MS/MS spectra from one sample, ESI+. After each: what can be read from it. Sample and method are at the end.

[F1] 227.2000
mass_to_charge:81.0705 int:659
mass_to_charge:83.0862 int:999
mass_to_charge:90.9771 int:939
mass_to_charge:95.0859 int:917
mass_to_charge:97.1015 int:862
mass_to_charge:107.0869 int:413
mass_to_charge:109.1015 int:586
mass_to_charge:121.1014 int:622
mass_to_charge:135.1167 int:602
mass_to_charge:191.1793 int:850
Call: Likely formula C14H26O2 ([M+H]+, ion C14H27O2+). Retention 428 s.
Ranked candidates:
  delta-Tetradecalactone, CCCCCCCCCC1CCCC(=O)O1 as [M+H]+ 0.23
  gamma-Tetradecalactone, CCCCCCCCCCC1CCC(=O)O1 as [M+H]+ 0.07
  hydroxytetradecanoate, CCCCCCCCCCCC(O)CC(=O)O as [M+H-H2O]+ 0.06
  not listed 0.64
Peaks:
  81.0705 C6H9+
  83.0862 C6H11+
  95.0859 C7H11+
  97.1015 C7H13+
  109.1015 C8H13+
  121.1014 C9H13+
  191.1793 C14H23+ loss of 2 H2O

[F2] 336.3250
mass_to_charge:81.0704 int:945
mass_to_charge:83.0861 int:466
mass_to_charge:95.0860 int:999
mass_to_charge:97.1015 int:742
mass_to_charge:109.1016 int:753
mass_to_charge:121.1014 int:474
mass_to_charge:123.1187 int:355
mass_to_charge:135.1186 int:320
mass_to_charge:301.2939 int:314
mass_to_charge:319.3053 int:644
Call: The ion is C22H42NO+. Retention 436 s.
Peaks:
  81.0704 C6H9+
  83.0861 C6H11+
  95.0860 C7H11+
  97.1015 C7H13+
  109.1016 C8H13+
  121.1014 C9H13+

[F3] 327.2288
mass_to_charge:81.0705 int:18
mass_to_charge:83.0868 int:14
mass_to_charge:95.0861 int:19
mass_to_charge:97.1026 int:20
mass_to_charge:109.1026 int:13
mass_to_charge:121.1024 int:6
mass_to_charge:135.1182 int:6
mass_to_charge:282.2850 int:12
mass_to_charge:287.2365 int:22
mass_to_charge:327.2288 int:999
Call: The ion is C20H32NaO2+. Another ion of the same compound would help confirm this. Retention 466 s.
Peaks:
  81.0705 C6H9+
  83.0868 C6H11+
  95.0861 C7H11+
  109.1026 C8H13+
  121.1024 C9H13+
  135.1182 C10H15+
  327.2288 C20H32NaO2+ (precursor)

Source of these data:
Mass spectrometer: Q Exactive
Preparation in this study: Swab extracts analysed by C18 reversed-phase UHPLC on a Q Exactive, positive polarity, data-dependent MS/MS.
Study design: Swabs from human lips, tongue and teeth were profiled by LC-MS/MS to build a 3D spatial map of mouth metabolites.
Run type: standard
Method: C18 RP-UHPLC, Q Exactive, positive mode
Dataset: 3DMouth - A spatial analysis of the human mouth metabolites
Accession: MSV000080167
